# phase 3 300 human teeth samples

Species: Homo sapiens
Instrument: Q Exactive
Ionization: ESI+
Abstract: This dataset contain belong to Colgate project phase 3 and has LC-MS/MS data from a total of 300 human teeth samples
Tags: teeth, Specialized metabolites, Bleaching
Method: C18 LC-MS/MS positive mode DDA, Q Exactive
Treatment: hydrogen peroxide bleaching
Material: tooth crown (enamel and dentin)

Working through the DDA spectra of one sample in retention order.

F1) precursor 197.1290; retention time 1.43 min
70.0656 41 C4H8N+ (loss of C6H9NO2)
127.0868 13 C6H11N2O+ (loss of C4H6O)
137.1077 8 C8H13N2+ (loss of C2H4O2)
138.0919 11 C8H12NO+ (loss of C2H5NO)
152.0709 11 C8H10NO2+ (loss of C2H7N)
179.0821 8
179.1181 44 C10H15N2O+ (loss of H2O)
180.0657 8
180.1023 13 C10H14NO2+ (loss of NH3)
197.1290 100 C10H17N2O2+ (precursor)
Composition C10H17N2O2+; not identified further. (p = 0.98)

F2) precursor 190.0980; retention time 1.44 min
70.0655 25 C4H8N+ (loss of C6H4N2O)
107.0496 4
120.0811 94 C8H10N+ (loss of C2H2N2O)
121.0845 5
146.0603 7 C9H8NO+ (loss of CH4N2)
162.1027 9 C9H12N3+ (loss of CO)
163.0867 5 C9H11N2O+ (loss of HCN)
172.0957 5
173.0706 6 C10H9N2O+ (loss of NH3)
190.0980 100 C10H12N3O+ (precursor)
Composition C10H12N3O+; not identified further. (p = 0.90)

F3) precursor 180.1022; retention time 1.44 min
98.0605 12 C5H8NO+ (loss of C5H6O)
111.9687 15
120.0811 100 C8H10N+ (loss of C2H4O2)
121.0847 12
136.0761 18 C8H10NO+ (loss of C2H4O)
139.0868 12
153.1024 36
164.0710 25 C9H10NO2+ (loss of CH4)
164.1070 15
180.1023 21 C10H14NO2+ (precursor)
C10H14NO2+; most likely C10H13NO2 as [M+H]+. No structure assigned. (p = 0.94).
Chance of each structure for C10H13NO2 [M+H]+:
Methyl l-phenylalaninate, COC(=O)C(N)Cc1ccccc1, p=29%
other, p=71%

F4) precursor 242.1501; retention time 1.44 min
70.0655 18 C4H8N+ (loss of C7H12N2O3)
84.0446 36 C4H6NO+ (loss of C7H14N2O2)
84.0810 6 C5H10N+ (loss of C6H10N2O3)
86.0966 97 C5H12N+ (loss of C6H8N2O3)
129.0661 14 C5H9N2O2+ (loss of C6H11NO)
141.0661 15 C6H9N2O2+ (loss of C5H11NO)
154.0869 6 C8H12NO2+ (loss of C3H8N2O)
197.1291 100 C10H17N2O2+ (loss of CH3NO)
198.1325 7
225.1233 8 C11H17N2O3+ (loss of NH3)
C11H20N3O3+; most likely C11H19N3O3 as [M+H]+. No structure assigned. (p = 0.73).
Chance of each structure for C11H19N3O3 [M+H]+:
CC(C)CC1NC(=O)C(CCC(N)=O)NC1=O, p=50%
CC(C)CC(NC(=O)C1CCC(=O)N1)C(N)=O, p=14%
other, p=36%

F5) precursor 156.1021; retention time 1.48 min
70.0655 23 C4H8N+ (loss of C4H6O2)
72.0811 32 C4H10N+ (loss of C4H4O2)
86.0966 47 C5H12N+ (loss of C3H2O2)
93.0700 16 C7H9+ (loss of CH5NO2)
95.0855 26 C7H11+ (loss of CH3NO2)
97.0647 19 C6H9O+ (loss of C2H5NO)
110.0968 46 C7H12N+ (loss of CH2O2)
128.1073 58 C7H14NO+ (loss of CO)
138.0918 64 C8H12NO+ (loss of H2O)
156.1019 100 C8H14NO2+ (precursor)
Composition C8H14NO2+; not identified further. (p = 1.00)

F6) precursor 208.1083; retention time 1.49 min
70.0655 100 C4H8N+ (loss of C6H6N2O2)
88.0758 56 C4H10NO+ (loss of C6H4N2O)
93.0449 19 C5H5N2+ (loss of C5H9NO2)
163.0870 15 C9H11N2O+ (loss of CH3NO)
165.1026 49 C9H13N2O+ (loss of HNCO)
176.0823 32 C9H10N3O+ (loss of CH4O)
190.1228 22
191.0820 23 C10H11N2O2+ (loss of NH3)
191.1176 35
208.1085 22 C10H14N3O2+ (precursor)
Ion formula probably C10H14N3O2+. (p = 0.88)

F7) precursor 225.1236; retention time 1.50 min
70.0655 52 C4H8N+ (loss of C7H9NO3)
72.0811 86 C4H10N+ (loss of C7H7NO3)
84.0445 44 C4H6NO+ (loss of C7H11NO2)
86.0966 100 C5H12N+ (loss of C6H5NO3)
87.0999 10
127.0504 23 C5H7N2O2+ (loss of C6H10O)
127.0869 62 C6H11N2O+ (loss of C5H6O2)
155.0820 17 C7H11N2O2+ (loss of C4H6O)
169.1343 23 C9H17N2O+ (loss of C2O2)
197.1290 19 C10H17N2O2+ (loss of CO)
Composition C11H17N2O3+; not identified further. (p = 0.99)

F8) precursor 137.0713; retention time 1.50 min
94.0289 100 C5H4NO+ (loss of C2H5N)
96.0811 4
137.0714 18 C7H9N2O+ (precursor)
Composition C7H9N2O+; not identified further. (p = 0.98)

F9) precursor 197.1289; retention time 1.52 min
70.0655 19 C4H8N+ (loss of C6H9NO2)
84.0446 60 C4H6NO+ (loss of C6H11NO)
86.0966 89 C5H12N+ (loss of C5H5NO2)
138.0555 17 C7H8NO2+ (loss of C3H9N)
152.1072 25 C9H14NO+ (loss of CH3NO)
154.0865 43 C8H12NO2+ (loss of C2H5N)
179.0821 23
179.1182 27 C10H15N2O+ (loss of H2O)
180.1022 39 C10H14NO2+ (loss of NH3)
197.1290 100 C10H17N2O2+ (precursor)
Composition C10H17N2O2+; not identified further. (p = 0.98)

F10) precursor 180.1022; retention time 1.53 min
70.0655 14 C4H8N+ (loss of C6H6O2)
94.0291 15 C5H4NO+ (loss of C5H10O)
105.0339 20 C7H5O+ (loss of C3H9NO)
107.0493 100 C7H7O+ (loss of C3H7NO)
111.0919 13
111.9685 15
120.0811 15 C8H10N+ (loss of C2H4O2)
163.0870 13
164.1069 22
180.1012 68 C10H14NO2+ (precursor)
Composition C10H14NO2+; not identified further. (p = 1.00)

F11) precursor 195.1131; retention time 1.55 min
70.0655 16 C4H8N+ (loss of C6H7NO2)
89.0597 7
108.0441 7 C6H6NO+ (loss of C4H9NO)
109.0760 8 C6H9N2+ (loss of C4H6O2)
120.0809 10 C8H10N+ (loss of C2H5NO2)
124.0759 8 C7H10NO+ (loss of C3H5NO)
150.0921 19 C9H12NO+ (loss of CH3NO)
177.1024 12 C10H13N2O+ (loss of H2O)
178.0862 18 C10H12NO2+ (loss of NH3)
195.1130 100 C10H15N2O2+ (precursor)
C10H15N2O2+; most likely C10H14N2O2 as [M+H]+. No structure assigned. (p = 0.83).
Chance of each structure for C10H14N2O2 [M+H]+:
O=C1C2CCCN2C(=O)C2CCCN12, p=42%
1,7-diazacyclododeca-4,10-diene-2,8-dione, O=C1CC=CCNC(=O)CC=CCN1, p=9%
ON=C1CC=CCC(=NO)CC=CC1, p=4%
other, p=45%

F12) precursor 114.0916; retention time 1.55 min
57.0342 8 C3H5O+ (loss of C3H7N)
57.0704 95 C4H9+ (loss of C2H3NO)
60.0449 100 C2H6NO+ (loss of C4H6)
69.0702 11 C5H9+ (loss of CH3NO)
70.0655 10 C4H8N+ (loss of C2H4O)
72.0810 6 C4H10N+ (loss of C2H2O)
85.0648 10 C5H9O+ (loss of CH3N)
88.0758 12 C4H10NO+ (loss of C2H2)
97.0655 12 C6H9O+ (loss of NH3)
98.0966 20
Composition C6H12NO+; not identified further. (p = 1.00)

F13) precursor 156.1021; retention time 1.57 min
86.0966 100 C5H12N+ (loss of C3H2O2)
95.0856 7 C7H11+ (loss of CH3NO2)
97.0651 11 C6H9O+ (loss of C2H5NO)
110.0603 5 C6H8NO+ (loss of C2H6O)
124.0759 6 C7H10NO+ (loss of CH4O)
128.1073 17 C7H14NO+ (loss of CO)
138.0555 27
138.0918 12 C8H12NO+ (loss of H2O)
139.0759 6 C8H11O2+ (loss of NH3)
156.1021 30 C8H14NO2+ (precursor)
Composition C8H14NO2+; not identified further. (p = 1.00)

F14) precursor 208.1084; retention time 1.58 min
68.0499 8 C4H6N+ (loss of C6H8N2O2)
70.0655 61 C4H8N+ (loss of C6H6N2O2)
94.0289 59 C5H4NO+ (loss of C5H10N2O)
109.0762 23 C6H9N2+ (loss of C4H5NO2)
113.0712 8 C5H9N2O+ (loss of C5H5NO)
115.0868 100 C5H11N2O+ (loss of C5H3NO)
141.0663 66 C6H9N2O2+ (loss of C4H5N)
162.1027 8 C9H12N3+ (loss of CH2O2)
190.1231 10
208.1086 23 C10H14N3O2+ (precursor)
C10H14N3O2+; most likely C10H13N3O2 as [M+H]+. No structure assigned. (p = 0.89).
Chance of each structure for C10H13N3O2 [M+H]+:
N-(2-oxopiperidin-3-yl)-1H-pyrrole-2-carboxamide, O=C(NC1CCCNC1=O)c1ccc[nH]1, p=35%
1-(1H-pyrrole-2-carbonyl)pyrrolidine-2-carboxamide, NC(=O)C1CCCN1C(=O)c1ccc[nH]1, p=7%
other, p=58%

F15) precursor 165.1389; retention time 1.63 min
120.0812 11 C8H10N+ (loss of C2H7N)
124.0763 1
134.0968 6 C9H12N+ (loss of CH5N)
137.0711 2
137.1078 3 C8H13N2+ (loss of C2H4)
138.0918 3
147.0552 2
148.0763 2
148.1121 2 C10H14N+ (loss of NH3)
165.1389 100 C10H17N2+ (precursor)
Composition C10H17N2+; not identified further. (p = 0.99)

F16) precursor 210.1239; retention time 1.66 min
70.0655 100 C4H8N+ (loss of C6H8N2O2)
105.0337 26 C7H5O+ (loss of C3H11N3O)
113.0712 59 C5H9N2O+ (loss of C5H7NO)
141.0666 20 C6H9N2O2+ (loss of C4H7N)
149.0601 50 C9H9O2+ (loss of CH7N3)
165.1025 33 C9H13N2O+ (loss of CH3NO)
167.1183 46 C9H15N2O+ (loss of HNCO)
193.0975 47 C10H13N2O2+ (loss of NH3)
193.1339 21
210.1278 17
Composition C10H16N3O2+; not identified further. (p = 0.96)

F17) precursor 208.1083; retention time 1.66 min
70.0655 85 C4H8N+ (loss of C6H6N2O2)
94.0290 10 C5H4NO+ (loss of C5H10N2O)
109.0763 14 C6H9N2+ (loss of C4H5NO2)
120.0811 100 C8H10N+ (loss of C2H4N2O2)
163.0868 28 C9H11N2O+ (loss of CH3NO)
165.1022 13 C9H13N2O+ (loss of HNCO)
190.1225 14
191.0822 8 C10H11N2O2+ (loss of NH3)
191.1177 15
208.1089 9 C10H14N3O2+ (precursor)
C10H14N3O2+; most likely C10H13N3O2 as [M+H]+. No structure assigned. (p = 0.85)

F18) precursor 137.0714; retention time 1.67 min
91.0543 8
94.0289 8 C5H4NO+ (loss of C2H5N)
94.0652 8 C6H8N+ (loss of HNCO)
95.0605 16 C5H7N2+ (loss of C2H2O)
96.0443 5 C5H6NO+ (loss of C2H3N)
96.0808 7
110.0603 21 C6H8NO+ (loss of HCN)
119.0856 5
124.0397 6
137.0714 100 C7H9N2O+ (precursor)
Composition C7H9N2O+; not identified further. (p = 0.98)

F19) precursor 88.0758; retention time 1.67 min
53.0392 5 C4H5+ (loss of H2O + NH3)
56.9653 4
70.0655 100 C4H8N+ (loss of H2O)
71.0494 13 C4H7O+ (loss of NH3)
88.0759 73 C4H10NO+ (precursor)
C4H10NO+; most likely C4H9NO as [M+H]+. No structure assigned. (p = 0.86).
Chance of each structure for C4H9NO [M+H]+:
3-aminobut-3-en-2-ol, C=C(N)C(C)O, p=12%
1-aminobut-3-en-1-ol, C=CCC(N)O, p=4%
2-methylazetidin-2-ol, CC1(O)CCN1, p=4%
other, p=80%

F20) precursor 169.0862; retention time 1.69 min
81.0336 25 C5H5O+ (loss of C4H8O2)
81.0699 24 C6H9+ (loss of C3H4O3)
99.0804 8 C6H11O+ (loss of C3H2O2)
109.0650 100 C7H9O+ (loss of C2H4O2)
110.0687 8
111.0440 35 C6H7O2+ (loss of C3H6O)
123.0807 41 C8H11O+ (loss of CH2O2)
124.0759 19
127.0756 18 C7H11O2+ (loss of C2H2O)
151.0754 14 C9H11O2+ (loss of H2O)
C9H13O3+; most likely C9H12O3 as [M+H]+. No structure assigned. (p = 0.93).
Chance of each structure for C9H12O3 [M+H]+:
3-methyl-2-(3-oxobutyl)-2H-furan-5-one, CC(=O)CCC1OC(=O)C=C1C, p=40%
3,5-dimethyl-5-(2-oxopropyl)furan-2-one, CC(=O)CC1(C)C=C(C)C(=O)O1, p=10%
CC(=O)CCC1=C(C)COC1=O (in silico), p=5%
other, p=45%

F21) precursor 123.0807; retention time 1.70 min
55.0548 2 C4H7+ (loss of C4H4O)
67.0545 3 C5H7+ (loss of C3H4O)
79.0546 5 C6H7+ (loss of C2H4O)
95.0851 2 C7H11+ (loss of CO)
104.0500 4
123.0808 100 C8H11O+ (precursor)
C8H11O+; most likely C8H10O as [M+H]+. No structure assigned. (p = 0.96)

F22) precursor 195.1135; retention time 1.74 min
70.0656 32 C4H8N+ (loss of C6H7NO2)
98.0603 100 C5H8NO+ (loss of C5H7NO)
126.0552 19 C6H8NO2+ (loss of C4H7N)
150.0917 17 C9H12NO+ (loss of CH3NO)
167.1185 21 C9H15N2O+ (loss of CO)
177.1027 18 C10H13N2O+ (loss of H2O)
177.1398 10
178.0869 11 C10H12NO2+ (loss of NH3)
178.1226 13
195.1129 61 C10H15N2O2+ (precursor)
Composition C10H15N2O2+; not identified further. (p = 0.98)

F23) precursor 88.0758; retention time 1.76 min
53.0392 8 C4H5+ (loss of H2O + NH3)
56.9654 4
60.0448 3
70.0655 100 C4H8N+ (loss of H2O)
71.0494 12 C4H7O+ (loss of NH3)
88.0759 67 C4H10NO+ (precursor)
C4H10NO+; most likely C4H9NO as [M+H]+. No structure assigned. (p = 0.86).
Chance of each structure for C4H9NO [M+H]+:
3-aminobut-3-en-2-ol, C=C(N)C(C)O, p=12%
1-aminobut-3-en-1-ol, C=CCC(N)O, p=4%
2-methylazetidin-2-ol, CC1(O)CCN1, p=4%
other, p=80%

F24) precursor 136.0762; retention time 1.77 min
91.0544 100 C7H7+ (loss of CH3NO)
94.0652 4 C6H8N+ (loss of C2H2O)
110.0600 4 C6H8NO+ (loss of C2H2)
136.0761 69 C8H10NO+ (precursor)
Composition C8H10NO+; not identified further. (p = 1.00)

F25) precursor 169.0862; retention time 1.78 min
81.0702 25 C6H9+ (loss of C3H4O3)
84.0809 7
109.0651 100 C7H9O+ (loss of C2H4O2)
111.0443 31 C6H7O2+ (loss of C3H6O)
123.0807 44 C8H11O+ (loss of CH2O2)
127.0758 12 C7H11O2+ (loss of C2H2O)
141.1029 11
151.0760 17 C9H11O2+ (loss of H2O)
152.1071 19
169.0875 10 C9H13O3+ (precursor)
Composition C9H13O3+; not identified further. (p = 1.00)

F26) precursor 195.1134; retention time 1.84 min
70.0656 83 C4H8N+ (loss of C6H7NO2)
98.0602 73 C5H8NO+ (loss of C5H7NO)
126.0551 21 C6H8NO2+ (loss of C4H7N)
136.0766 26 C8H10NO+ (loss of C2H5NO)
150.0916 56 C9H12NO+ (loss of CH3NO)
167.1182 34 C9H15N2O+ (loss of CO)
177.1024 35 C10H13N2O+ (loss of H2O)
178.0867 45 C10H12NO2+ (loss of NH3)
178.1227 18
195.1130 100 C10H15N2O2+ (precursor)
Composition C10H15N2O2+; not identified further. (p = 1.00)

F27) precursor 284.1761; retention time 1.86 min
70.0656 26 C4H8N+
89.0600 3
109.0764 100 C6H9N2+ (loss of C11H13NO)
110.0798 4
175.0993 4
188.1076 50 C12H14NO+ (loss of C5H8N2)
189.1154 20 C12H15NO+•
257.1653 87 C16H21N2O+ (loss of HCN)
258.1685 8
284.1750 7 C17H22N3O+ (precursor)
Composition C17H22N3O+; not identified further. (p = 0.96)

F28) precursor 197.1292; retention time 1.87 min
59.0497 68 C3H7O+ (loss of C7H10N2O)
70.0654 18 C4H8N+ (loss of C6H9NO2)
94.0652 13 C6H8N+ (loss of C4H9NO2)
115.0868 14 C5H11N2O+ (loss of C5H6O)
139.0868 48 C7H11N2O+ (loss of C3H6O)
152.1079 10 C9H14NO+ (loss of CH3NO)
165.1022 16 C9H13N2O+ (loss of CH4O)
179.1180 12 C10H15N2O+ (loss of H2O)
180.1024 11 C10H14NO2+ (loss of NH3)
197.1290 100 C10H17N2O2+ (precursor)
Ion formula probably C10H17N2O2+. (p = 0.75)

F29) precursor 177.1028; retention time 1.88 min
109.0763 9 C6H9N2+ (loss of C4H4O)
120.0811 100 C8H10N+ (loss of C2H3NO)
128.9510 6
149.0237 6
149.0714 6 C8H9N2O+ (loss of C2H4)
149.1077 8 C9H13N2+ (loss of CO)
159.0919 7 C10H11N2+ (loss of H2O)
160.0761 20 C10H10NO+ (loss of NH3)
160.1126 23
177.1024 93 C10H13N2O+ (precursor)
Composition C10H13N2O+; not identified further. (p = 0.99)

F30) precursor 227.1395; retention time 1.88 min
68.0499 24 C4H6N+ (loss of C7H13NO3)
70.0655 49 C4H8N+ (loss of C7H11NO3)
86.0603 60 C4H8NO+ (loss of C7H11NO2)
86.0967 96 C5H12N+ (loss of C6H7NO3)
113.0712 59 C5H9N2O+ (loss of C6H10O2)
123.0809 32 C8H11O+ (loss of C3H8N2O2)
153.1388 33 C9H17N2+ (loss of C2H2O3)
181.1340 88 C10H17N2O+ (loss of CH2O2)
209.1284 24 C11H17N2O2+ (loss of H2O)
227.1389 100 C11H19N2O3+ (precursor)
C11H19N2O3+; most likely C11H18N2O3 as [M+H]+. No structure assigned. (p = 0.98)
